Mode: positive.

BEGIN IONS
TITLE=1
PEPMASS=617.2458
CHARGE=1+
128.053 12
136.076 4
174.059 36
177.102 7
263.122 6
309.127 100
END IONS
Ion formula C30H41N4O6S2+; adduct and structure open. RT 4.9 min.
Fragment ions: 128.053 = C6H10NS+ | 174.059 = C7H12NO2S+ | 177.102 = C10H13N2O+ | 263.122 = C14H19N2OS+

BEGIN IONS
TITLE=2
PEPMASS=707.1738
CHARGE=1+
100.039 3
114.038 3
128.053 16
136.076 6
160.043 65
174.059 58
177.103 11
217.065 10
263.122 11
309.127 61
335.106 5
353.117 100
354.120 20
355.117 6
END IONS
Formula only (level 4): C23H38N4O17S2, [M+H]+. RT 5.1 min.
Fragment ions: 128.053 = C6H10NS+ | 136.076 = C8H10NO+ | 160.043 = C6H10NO2S+ | 174.059 = C7H12NO2S+ | 177.103 = C10H13N2O+ | 263.122 = C14H19N2OS+

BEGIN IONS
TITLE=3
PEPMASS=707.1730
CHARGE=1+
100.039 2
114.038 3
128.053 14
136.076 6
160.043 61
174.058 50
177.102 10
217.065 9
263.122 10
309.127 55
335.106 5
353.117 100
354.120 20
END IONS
Precursor ion composition C24H40N2O18PS+; no structure assigned. RT 5.1 min.
Fragment ions: 128.053 = C6H10NS+ | 136.076 = C8H10NO+ | 160.043 = C6H10NO2S+ | 174.058 = C7H12NO2S+ | 177.102 = C10H13N2O+ | 263.122 = C14H19N2OS+

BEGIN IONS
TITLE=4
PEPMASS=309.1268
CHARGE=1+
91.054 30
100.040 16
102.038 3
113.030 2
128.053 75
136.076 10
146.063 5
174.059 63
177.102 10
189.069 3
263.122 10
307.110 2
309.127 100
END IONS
Ion formula C15H21N2O3S+; adduct and structure open. RT 5.2 min.
Fragment ions: 91.054 = C7H7+ | 100.040 = C4H6NO2+ | 128.053 = C6H10NS+ (loss of C9H11NO3) | 136.076 = C8H10NO+ (loss of C7H11NO2S) | 146.063 = C6H12NOS+ (loss of C9H9NO2) | 174.059 = C7H12NO2S+ (loss of C8H9NO) | 177.102 = C10H13N2O+ (loss of C5H8O2S) | 263.122 = C14H19N2OS+ (loss of CH2O2) | 309.127 = precursor

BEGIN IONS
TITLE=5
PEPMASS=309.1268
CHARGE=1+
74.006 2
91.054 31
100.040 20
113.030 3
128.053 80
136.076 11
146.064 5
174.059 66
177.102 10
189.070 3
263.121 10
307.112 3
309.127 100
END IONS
Ion formula C15H21N2O3S+; adduct and structure open. Class: Carboxylic acids and derivatives. RT 5.2 min.
Fragment ions: 91.054 = C7H7+ | 100.040 = C4H6NO2+ | 128.053 = C6H10NS+ (loss of C9H11NO3) | 136.076 = C8H10NO+ (loss of C7H11NO2S) | 146.064 = C6H12NOS+ (loss of C9H9NO2) | 174.059 = C7H12NO2S+ (loss of C8H9NO) | 177.102 = C10H13N2O+ (loss of C5H8O2S) | 189.070 = C7H13N2O2S+ (loss of C8H8O) | 263.121 = C14H19N2OS+ (loss of CH2O2) | 309.127 = precursor

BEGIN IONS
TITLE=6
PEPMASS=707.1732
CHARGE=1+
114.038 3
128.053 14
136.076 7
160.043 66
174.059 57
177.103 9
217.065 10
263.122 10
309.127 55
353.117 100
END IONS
Level 4: C24H40N2O18PS+. RT 5.2 min.
Fragment ions: 128.053 = C6H10NS+ | 136.076 = C8H10NO+ | 160.043 = C6H10NO2S+ | 174.059 = C7H12NO2S+ | 177.103 = C10H13N2O+

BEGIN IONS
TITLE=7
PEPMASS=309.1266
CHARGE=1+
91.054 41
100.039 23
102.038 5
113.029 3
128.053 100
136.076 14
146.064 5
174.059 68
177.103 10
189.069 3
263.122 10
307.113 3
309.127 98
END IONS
Ion formula C15H21N2O3S+; adduct and structure open. RT 5.2 min.
Fragment ions: 91.054 = C7H7+ | 100.039 = C4H6NO2+ | 102.038 = C4H8NS+ | 128.053 = C6H10NS+ (loss of C9H11NO3) | 136.076 = C8H10NO+ (loss of C7H11NO2S) | 146.064 = C6H12NOS+ (loss of C9H9NO2) | 174.059 = C7H12NO2S+ (loss of C8H9NO) | 177.103 = C10H13N2O+ (loss of C5H8O2S) | 263.122 = C14H19N2OS+ (loss of CH2O2) | 309.127 = precursor

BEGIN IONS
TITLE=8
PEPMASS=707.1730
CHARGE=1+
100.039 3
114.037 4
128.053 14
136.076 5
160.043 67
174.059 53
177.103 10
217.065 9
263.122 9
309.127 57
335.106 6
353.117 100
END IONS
Level 4: C24H40N2O18PS+. RT 5.2 min.
Fragment ions: 128.053 = C6H10NS+ | 136.076 = C8H10NO+ | 160.043 = C6H10NO2S+ | 174.059 = C7H12NO2S+ | 263.122 = C14H19N2OS+

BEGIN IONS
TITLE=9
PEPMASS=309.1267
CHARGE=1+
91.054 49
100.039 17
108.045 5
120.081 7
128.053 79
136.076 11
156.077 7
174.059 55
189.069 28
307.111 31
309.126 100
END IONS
Ion formula C15H21N2O3S+; adduct and structure open. RT 5.4 min.
Fragment ions: 91.054 = C7H7+ | 100.039 = C4H6NO2+ | 108.045 = C6H6NO+ | 120.081 = C8H10N+ (loss of C7H11NO3S) | 128.053 = C6H10NS+ (loss of C9H11NO3) | 136.076 = C8H10NO+ (loss of C7H11NO2S) | 174.059 = C7H12NO2S+ (loss of C8H9NO) | 189.069 = C7H13N2O2S+ (loss of C8H8O) | 309.126 = precursor

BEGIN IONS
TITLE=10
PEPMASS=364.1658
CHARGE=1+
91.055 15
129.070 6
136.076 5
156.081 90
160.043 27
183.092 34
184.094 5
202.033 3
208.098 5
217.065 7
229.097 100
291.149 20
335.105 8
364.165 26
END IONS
Likely formula C21H21N3O3 ([M+H]+, ion C21H22N3O3+). RT 6.2 min.
Fragment ions: 91.055 = C7H7+ | 129.070 = C10H9+ | 136.076 = C8H10NO+ | 156.081 = C11H10N+ | 183.092 = C12H11N2+ (loss of C9H11NO3) | 208.098 = C11H14NO3+ (loss of C10H8N2) | 217.065 = C16H9O+ (loss of C5H13N3O2) | 229.097 = C13H13N2O2+ (loss of C8H9NO) | 291.149 = C19H19N2O+ (loss of C2H3NO2) | 364.165 = precursor
Candidates for C21H21N3O3 [M+H]+, with the chance of each: O=C(Cc1ccccc1)NCC1NC(C(=O)O)Cc2c1[nH]c1ccccc21 (in silico), p=0.22 | other, p=0.78

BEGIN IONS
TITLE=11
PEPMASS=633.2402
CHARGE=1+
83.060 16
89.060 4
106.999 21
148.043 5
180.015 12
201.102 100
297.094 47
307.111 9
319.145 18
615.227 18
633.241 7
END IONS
C28H32F3N8O6+ fits the precursor and fragments; [M+H]+ of C28H31F3N8O6. Structure not assigned. RT 6.3 min.
Fragment ions: 83.060 = C4H7N2+ | 106.999 = C2H3O5+ | 615.227 = C28H30F3N8O5+ (loss of H2O) | 633.241 = precursor

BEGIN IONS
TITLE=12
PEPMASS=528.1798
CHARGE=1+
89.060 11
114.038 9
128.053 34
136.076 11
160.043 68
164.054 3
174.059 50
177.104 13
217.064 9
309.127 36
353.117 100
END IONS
Likely formula C26H29N3O7S ([M+H]+, ion C26H30N3O7S+). Class: Peptidomimetics. RT 6.6 min.
Fragment ions: 114.038 = C5H8NS+ | 128.053 = C6H10NS+ | 136.076 = C8H10NO+ | 160.043 = C6H10NO2S+ | 174.059 = C7H12NO2S+
Candidates for C26H29N3O7S [M+H]+, with the chance of each: CC1(C)SC(C(NC(=O)Cc2ccccc2)C(=O)O)N(C(=O)CNC(=O)Cc2ccccc2)C1C(=O)O, p=0.19 | other, p=0.81

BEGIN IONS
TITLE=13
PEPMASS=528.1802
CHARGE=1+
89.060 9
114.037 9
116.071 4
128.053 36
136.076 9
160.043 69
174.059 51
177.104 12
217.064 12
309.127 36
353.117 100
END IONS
Likely formula C26H29N3O7S ([M+H]+, ion C26H30N3O7S+). RT 6.6 min.
Fragment ions: 114.037 = C5H8NS+ | 116.071 = C5H10NO2+ | 128.053 = C6H10NS+ | 136.076 = C8H10NO+ | 160.043 = C6H10NO2S+ | 174.059 = C7H12NO2S+
Candidates for C26H29N3O7S [M+H]+, with the chance of each: CC1(C)SC(C(NC(=O)Cc2ccccc2)C(=O)O)N(C(=O)CNC(=O)Cc2ccccc2)C1C(=O)O, p=0.19 | other, p=0.81

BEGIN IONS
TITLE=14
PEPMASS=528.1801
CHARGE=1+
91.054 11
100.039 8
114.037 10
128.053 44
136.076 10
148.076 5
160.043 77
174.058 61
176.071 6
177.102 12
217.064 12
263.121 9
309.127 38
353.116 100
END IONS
Likely formula C26H29N3O7S ([M+H]+, ion C26H30N3O7S+). RT 6.9 min.
Fragment ions: 91.054 = C7H7+ | 100.039 = C4H6NO2+ | 114.037 = C5H8NS+ | 128.053 = C6H10NS+ | 136.076 = C8H10NO+ | 148.076 = C9H10NO+ | 160.043 = C6H10NO2S+ | 174.058 = C7H12NO2S+ | 176.071 = C10H10NO2+ | 177.102 = C10H13N2O+ | 263.121 = C14H19N2OS+
Candidates for C26H29N3O7S [M+H]+, with the chance of each: CC1(C)SC(C(NC(=O)Cc2ccccc2)C(=O)O)N(C(=O)CNC(=O)Cc2ccccc2)C1C(=O)O, p=0.19 | other, p=0.81

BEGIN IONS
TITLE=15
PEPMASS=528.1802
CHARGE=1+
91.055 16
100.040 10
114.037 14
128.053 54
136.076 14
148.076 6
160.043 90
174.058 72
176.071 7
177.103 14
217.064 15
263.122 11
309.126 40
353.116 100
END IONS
Likely formula C26H29N3O7S ([M+H]+, ion C26H30N3O7S+). Class: Peptidomimetics. RT 6.9 min.
Fragment ions: 91.055 = C7H7+ | 100.040 = C4H6NO2+ | 114.037 = C5H8NS+ | 128.053 = C6H10NS+ | 136.076 = C8H10NO+ | 148.076 = C9H10NO+ | 160.043 = C6H10NO2S+ | 174.058 = C7H12NO2S+ | 176.071 = C10H10NO2+ | 177.103 = C10H13N2O+ | 263.122 = C14H19N2OS+
Candidates for C26H29N3O7S [M+H]+, with the chance of each: CC1(C)SC(C(NC(=O)Cc2ccccc2)C(=O)O)N(C(=O)CNC(=O)Cc2ccccc2)C1C(=O)O, p=0.19 | other, p=0.81

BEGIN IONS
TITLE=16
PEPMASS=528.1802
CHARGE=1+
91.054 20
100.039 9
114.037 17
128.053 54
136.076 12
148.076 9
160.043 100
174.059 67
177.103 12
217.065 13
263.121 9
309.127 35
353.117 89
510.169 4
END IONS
Likely formula C26H29N3O7S ([M+H]+, ion C26H30N3O7S+). RT 7.1 min.
Fragment ions: 91.054 = C7H7+ | 100.039 = C4H6NO2+ | 114.037 = C5H8NS+ | 128.053 = C6H10NS+ | 136.076 = C8H10NO+ | 148.076 = C9H10NO+ | 160.043 = C6H10NO2S+ | 174.059 = C7H12NO2S+ | 177.103 = C10H13N2O+ | 263.121 = C14H19N2OS+ | 510.169 = C26H28N3O6S+ (loss of H2O)
Candidates for C26H29N3O7S [M+H]+, with the chance of each: CC1(C)SC(C(NC(=O)Cc2ccccc2)C(=O)O)N(C(=O)CNC(=O)Cc2ccccc2)C1C(=O)O, p=0.19 | other, p=0.81

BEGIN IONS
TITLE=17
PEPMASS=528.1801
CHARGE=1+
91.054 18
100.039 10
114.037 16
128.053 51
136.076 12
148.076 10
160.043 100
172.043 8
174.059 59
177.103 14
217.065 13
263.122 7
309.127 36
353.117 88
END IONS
Likely formula C26H29N3O7S ([M+H]+, ion C26H30N3O7S+). RT 7.1 min.
Fragment ions: 91.054 = C7H7+ | 100.039 = C4H6NO2+ | 114.037 = C5H8NS+ | 128.053 = C6H10NS+ | 136.076 = C8H10NO+ | 148.076 = C9H10NO+ | 160.043 = C6H10NO2S+ | 172.043 = C7H10NO2S+ | 174.059 = C7H12NO2S+ | 177.103 = C10H13N2O+ | 263.122 = C14H19N2OS+
Candidates for C26H29N3O7S [M+H]+, with the chance of each: CC1(C)SC(C(NC(=O)Cc2ccccc2)C(=O)O)N(C(=O)CNC(=O)Cc2ccccc2)C1C(=O)O, p=0.19 | other, p=0.81

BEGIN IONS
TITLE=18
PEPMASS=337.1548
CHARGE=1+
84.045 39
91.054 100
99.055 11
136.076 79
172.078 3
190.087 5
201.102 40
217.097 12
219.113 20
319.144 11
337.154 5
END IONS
Ion formula C20H21N2O3+; adduct and structure open. RT 7.2 min.
Fragment ions: 84.045 = C4H6NO+ | 91.054 = C7H7+ | 99.055 = C4H7N2O+ | 136.076 = C8H10NO+ | 190.087 = C11H12NO2+ (loss of C9H9NO) | 201.102 = C12H13N2O+ (loss of C8H8O2) | 217.097 = C12H13N2O2+ (loss of C8H8O) | 219.113 = C12H15N2O2+ (loss of C8H6O) | 319.144 = C20H19N2O2+ (loss of H2O) | 337.154 = precursor

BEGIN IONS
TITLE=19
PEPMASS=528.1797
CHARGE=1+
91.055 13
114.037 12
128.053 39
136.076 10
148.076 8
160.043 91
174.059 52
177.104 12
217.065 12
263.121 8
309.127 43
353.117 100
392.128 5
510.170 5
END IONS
Likely formula C26H29N3O7S ([M+H]+, ion C26H30N3O7S+). Class: Peptidomimetics. RT 7.2 min.
Fragment ions: 91.055 = C7H7+ | 114.037 = C5H8NS+ | 128.053 = C6H10NS+ | 136.076 = C8H10NO+ | 148.076 = C9H10NO+ | 160.043 = C6H10NO2S+ | 174.059 = C7H12NO2S+ | 263.121 = C14H19N2OS+ | 392.128 = C18H22N3O5S+ (loss of C8H8O2) | 510.170 = C26H28N3O6S+ (loss of H2O)
Candidates for C26H29N3O7S [M+H]+, with the chance of each: CC1(C)SC(C(NC(=O)Cc2ccccc2)C(=O)O)N(C(=O)CNC(=O)Cc2ccccc2)C1C(=O)O, p=0.19 | other, p=0.81

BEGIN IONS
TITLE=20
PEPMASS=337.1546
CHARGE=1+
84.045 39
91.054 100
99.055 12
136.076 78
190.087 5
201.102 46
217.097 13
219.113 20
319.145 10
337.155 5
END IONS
Ion formula C20H21N2O3+; adduct and structure open. RT 7.2 min.
Fragment ions: 84.045 = C4H6NO+ | 91.054 = C7H7+ | 99.055 = C4H7N2O+ | 136.076 = C8H10NO+ | 190.087 = C11H12NO2+ (loss of C9H9NO) | 201.102 = C12H13N2O+ (loss of C8H8O2) | 217.097 = C12H13N2O2+ (loss of C8H8O) | 219.113 = C12H15N2O2+ (loss of C8H6O) | 319.145 = C20H19N2O2+ (loss of H2O) | 337.155 = precursor

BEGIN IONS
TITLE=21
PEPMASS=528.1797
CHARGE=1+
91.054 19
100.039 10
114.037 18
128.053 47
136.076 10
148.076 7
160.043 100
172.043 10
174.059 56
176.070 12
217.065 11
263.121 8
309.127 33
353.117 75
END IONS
Likely formula C26H29N3O7S ([M+H]+, ion C26H30N3O7S+). RT 7.4 min.
Fragment ions: 91.054 = C7H7+ | 100.039 = C4H6NO2+ | 114.037 = C5H8NS+ | 128.053 = C6H10NS+ | 136.076 = C8H10NO+ | 148.076 = C9H10NO+ | 160.043 = C6H10NO2S+ | 172.043 = C7H10NO2S+ | 174.059 = C7H12NO2S+ | 176.070 = C10H10NO2+ | 263.121 = C14H19N2OS+
Candidates for C26H29N3O7S [M+H]+, with the chance of each: CC1(C)SC(C(NC(=O)Cc2ccccc2)C(=O)O)N(C(=O)CNC(=O)Cc2ccccc2)C1C(=O)O, p=0.19 | other, p=0.81

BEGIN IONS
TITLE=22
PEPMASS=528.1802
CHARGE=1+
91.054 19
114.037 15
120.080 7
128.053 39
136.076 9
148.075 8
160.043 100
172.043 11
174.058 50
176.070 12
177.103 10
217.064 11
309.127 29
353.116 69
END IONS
Likely formula C26H29N3O7S ([M+H]+, ion C26H30N3O7S+). Class: Peptidomimetics. RT 7.4 min.
Fragment ions: 91.054 = C7H7+ | 114.037 = C5H8NS+ | 120.080 = C8H10N+ | 128.053 = C6H10NS+ | 136.076 = C8H10NO+ | 148.075 = C9H10NO+ | 160.043 = C6H10NO2S+ | 172.043 = C7H10NO2S+ | 174.058 = C7H12NO2S+ | 176.070 = C10H10NO2+ | 177.103 = C10H13N2O+
Candidates for C26H29N3O7S [M+H]+, with the chance of each: CC1(C)SC(C(NC(=O)Cc2ccccc2)C(=O)O)N(C(=O)CNC(=O)Cc2ccccc2)C1C(=O)O, p=0.19 | other, p=0.81

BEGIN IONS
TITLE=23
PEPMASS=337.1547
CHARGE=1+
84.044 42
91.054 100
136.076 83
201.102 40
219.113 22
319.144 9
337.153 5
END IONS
Ion formula C20H21N2O3+; adduct and structure open. RT 7.4 min.
Fragment ions: 84.044 = C4H6NO+ | 91.054 = C7H7+ | 136.076 = C8H10NO+ | 201.102 = C12H13N2O+ (loss of C8H8O2) | 219.113 = C12H15N2O2+ (loss of C8H6O) | 319.144 = C20H19N2O2+ (loss of H2O) | 337.153 = precursor

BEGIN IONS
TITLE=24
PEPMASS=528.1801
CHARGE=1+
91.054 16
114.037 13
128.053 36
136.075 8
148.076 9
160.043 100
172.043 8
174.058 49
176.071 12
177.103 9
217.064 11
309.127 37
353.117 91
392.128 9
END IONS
Likely formula C26H29N3O7S ([M+H]+, ion C26H30N3O7S+). RT 7.4 min.
Fragment ions: 91.054 = C7H7+ | 114.037 = C5H8NS+ | 128.053 = C6H10NS+ | 136.075 = C8H10NO+ | 148.076 = C9H10NO+ | 160.043 = C6H10NO2S+ | 172.043 = C7H10NO2S+ | 174.058 = C7H12NO2S+ | 176.071 = C10H10NO2+ | 177.103 = C10H13N2O+ | 392.128 = C18H22N3O5S+ (loss of C8H8O2)
Candidates for C26H29N3O7S [M+H]+, with the chance of each: CC1(C)SC(C(NC(=O)Cc2ccccc2)C(=O)O)N(C(=O)CNC(=O)Cc2ccccc2)C1C(=O)O, p=0.19 | other, p=0.81

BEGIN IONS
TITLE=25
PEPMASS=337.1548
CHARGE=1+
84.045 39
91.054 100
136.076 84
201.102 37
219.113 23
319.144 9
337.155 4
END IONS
Ion formula C20H21N2O3+; adduct and structure open. RT 7.4 min.
Fragment ions: 84.045 = C4H6NO+ | 91.054 = C7H7+ | 136.076 = C8H10NO+ | 201.102 = C12H13N2O+ (loss of C8H8O2) | 219.113 = C12H15N2O2+ (loss of C8H6O) | 319.144 = C20H19N2O2+ (loss of H2O) | 337.155 = precursor

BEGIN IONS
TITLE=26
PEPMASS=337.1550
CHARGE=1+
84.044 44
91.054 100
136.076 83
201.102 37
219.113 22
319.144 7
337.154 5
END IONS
Ion formula C20H21N2O3+; adduct and structure open. RT 7.5 min.
Fragment ions: 84.044 = C4H6NO+ | 91.054 = C7H7+ | 136.076 = C8H10NO+ | 201.102 = C12H13N2O+ (loss of C8H8O2) | 219.113 = C12H15N2O2+ (loss of C8H6O) | 319.144 = C20H19N2O2+ (loss of H2O) | 337.154 = precursor

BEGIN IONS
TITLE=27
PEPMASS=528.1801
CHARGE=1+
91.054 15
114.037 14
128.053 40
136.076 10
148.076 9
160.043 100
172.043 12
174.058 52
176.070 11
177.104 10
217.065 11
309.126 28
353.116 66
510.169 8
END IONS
Likely formula C26H29N3O7S ([M+H]+, ion C26H30N3O7S+). Class: Peptidomimetics. RT 7.7 min.
Fragment ions: 91.054 = C7H7+ | 114.037 = C5H8NS+ | 128.053 = C6H10NS+ | 136.076 = C8H10NO+ | 148.076 = C9H10NO+ | 160.043 = C6H10NO2S+ | 172.043 = C7H10NO2S+ | 174.058 = C7H12NO2S+ | 176.070 = C10H10NO2+ | 510.169 = C26H28N3O6S+ (loss of H2O)
Candidates for C26H29N3O7S [M+H]+, with the chance of each: CC1(C)SC(C(NC(=O)Cc2ccccc2)C(=O)O)N(C(=O)CNC(=O)Cc2ccccc2)C1C(=O)O, p=0.19 | other, p=0.81

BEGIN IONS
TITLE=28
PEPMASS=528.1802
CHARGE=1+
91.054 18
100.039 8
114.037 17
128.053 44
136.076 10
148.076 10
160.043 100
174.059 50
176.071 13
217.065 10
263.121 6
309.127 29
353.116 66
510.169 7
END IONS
Likely formula C26H29N3O7S ([M+H]+, ion C26H30N3O7S+). RT 7.7 min.
Fragment ions: 91.054 = C7H7+ | 100.039 = C4H6NO2+ | 114.037 = C5H8NS+ | 128.053 = C6H10NS+ | 136.076 = C8H10NO+ | 148.076 = C9H10NO+ | 160.043 = C6H10NO2S+ | 174.059 = C7H12NO2S+ | 176.071 = C10H10NO2+ | 263.121 = C14H19N2OS+ | 510.169 = C26H28N3O6S+ (loss of H2O)
Candidates for C26H29N3O7S [M+H]+, with the chance of each: CC1(C)SC(C(NC(=O)Cc2ccccc2)C(=O)O)N(C(=O)CNC(=O)Cc2ccccc2)C1C(=O)O, p=0.19 | other, p=0.81

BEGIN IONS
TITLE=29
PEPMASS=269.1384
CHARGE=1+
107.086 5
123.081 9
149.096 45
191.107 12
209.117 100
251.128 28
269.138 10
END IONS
Ion formula C14H21O5+; adduct and structure open. RT 7.7 min.
Fragment ions: 107.086 = C8H11+ (loss of C6H10O5) | 123.081 = C8H11O+ (loss of C6H10O4) | 149.096 = C10H13O+ (loss of C4H8O4) | 191.107 = C12H15O2+ (loss of C2H6O3) | 209.117 = C12H17O3+ (loss of C2H4O2) | 251.128 = C14H19O4+ (loss of H2O) | 269.138 = precursor

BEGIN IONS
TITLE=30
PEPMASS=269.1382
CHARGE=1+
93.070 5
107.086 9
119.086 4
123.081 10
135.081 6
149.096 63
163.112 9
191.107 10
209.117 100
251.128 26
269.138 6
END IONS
Ion formula C14H21O5+; adduct and structure open. RT 7.8 min.
Fragment ions: 93.070 = C7H9+ (loss of C7H12O5) | 107.086 = C8H11+ (loss of C6H10O5) | 123.081 = C8H11O+ (loss of C6H10O4) | 135.081 = C9H11O+ (loss of C5H10O4) | 149.096 = C10H13O+ (loss of C4H8O4) | 163.112 = C11H15O+ (loss of C3H6O4) | 191.107 = C12H15O2+ (loss of C2H6O3) | 209.117 = C12H17O3+ (loss of C2H4O2) | 251.128 = C14H19O4+ (loss of H2O) | 269.138 = precursor

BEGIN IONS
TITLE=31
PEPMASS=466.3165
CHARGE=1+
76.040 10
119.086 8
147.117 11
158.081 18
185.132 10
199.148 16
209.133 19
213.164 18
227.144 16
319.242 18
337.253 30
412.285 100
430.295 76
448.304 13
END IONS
C26H43NO6, seen as [M+H]+. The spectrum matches glycocholic acid, CC(CCC(=O)NCC(=O)O)C1CCC2C3C(O)CC4CC(O)CCC4(C)C3CC(O)C12C (MSI level 2). RT 8.2 min.
Fragment ions: 76.040 = C2H6NO2+ | 119.086 = C9H11+ | 147.117 = C11H15+ | 158.081 = C7H12NO3+ (*C(C)CCC(=O)NCC(=O)O) | 185.132 = C14H17+ | 199.148 = C15H19+ | 209.133 = C16H17+ | 213.164 = C16H21+ | 227.144 = C16H19O+ | 319.242 = C24H31+ (loss of C2H13NO6) | 337.253 = C24H33O+ (loss of C2H11NO5) | 412.285 = C26H38NO3+ (loss of 3 H2O) | 430.295 = C26H40NO4+ (loss of 2 H2O) | 448.304 = C26H42NO5+ (loss of H2O)

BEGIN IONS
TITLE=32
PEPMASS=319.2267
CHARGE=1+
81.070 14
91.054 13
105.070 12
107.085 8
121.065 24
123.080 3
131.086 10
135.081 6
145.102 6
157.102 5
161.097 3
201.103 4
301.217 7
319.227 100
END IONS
Ion formula C20H31O3+; adduct and structure open. RT 8.6 min.
Fragment ions: 81.070 = C6H9+ | 91.054 = C7H7+ | 105.070 = C8H9+ | 107.085 = C8H11+ | 121.065 = C8H9O+ (loss of C12H22O2) | 123.080 = C8H11O+ (loss of C12H20O2) | 131.086 = C10H11+ (loss of C10H20O3) | 135.081 = C9H11O+ (loss of C11H20O2) | 145.102 = C11H13+ (loss of C9H18O3) | 157.102 = C12H13+ (loss of C8H18O3) | 161.097 = C11H13O+ (loss of C9H18O2) | 301.217 = C20H29O2+ (loss of H2O) | 319.227 = precursor
Candidates, with the chance of each: CCCCCCC=CC1=C(CC=CCCCC(=O)O)C(=O)CC1 as [M+H]+, p=0.13 | Prostaglandin A1, CCCCCC(O)C=CC1C=CC(=O)C1CCCCCCC(=O)O as [M+H-H2O]+, p=0.05 | CCCCCC=CC=C1C(=O)CCC1CC=CCCCC(=O)O as [M+H]+, p=0.04 | CCCCCC(O)C=CC1=C(CCCCCCC(=O)O)CCC1=O as [M+H-H2O]+, p=0.03 | other, p=0.75

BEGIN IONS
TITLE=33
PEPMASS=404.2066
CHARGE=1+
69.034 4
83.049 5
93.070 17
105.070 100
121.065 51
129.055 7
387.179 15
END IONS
Likely formula C22H26O6 ([M+NH4]+, ion C22H30NO6+). RT 9.0 min.
Fragment ions: 69.034 = C4H5O+ | 83.049 = C5H7O+ | 93.070 = C7H9+ | 105.070 = C8H9+ | 121.065 = C8H9O+ | 129.055 = C6H9O3+ | 387.179 = C22H27O6+ (loss of NH3)
Candidates for C22H26O6 [M+NH4]+, with the chance of each: Cc1ccc(C2OC3COC(c4ccc(C)cc4)OC3C(C(O)CO)O2)cc1, p=0.47 | Cc1ccc(C2OCC(C(O)C(O)C3COC(c4ccc(C)cc4)O3)O2)cc1, p=0.09 | Cc1ccccc1C1OC2COC(c3ccccc3C)OC2C(C(O)CO)O1, p=0.04 | Cc1ccc(C2OCC(C3OC(c4ccc(C)cc4)OC3C(O)CO)O2)cc1, p=0.03 | other, p=0.37

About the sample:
Organism: Mus musculus
MS platform: impact II
Preparation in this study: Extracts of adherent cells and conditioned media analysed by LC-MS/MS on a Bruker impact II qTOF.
Strain: RAW264.7
Treatment: exposed to B. thailandensis
Dose: MOI 200
Time: 24 h post exposure
Material: conditioned medium
Title: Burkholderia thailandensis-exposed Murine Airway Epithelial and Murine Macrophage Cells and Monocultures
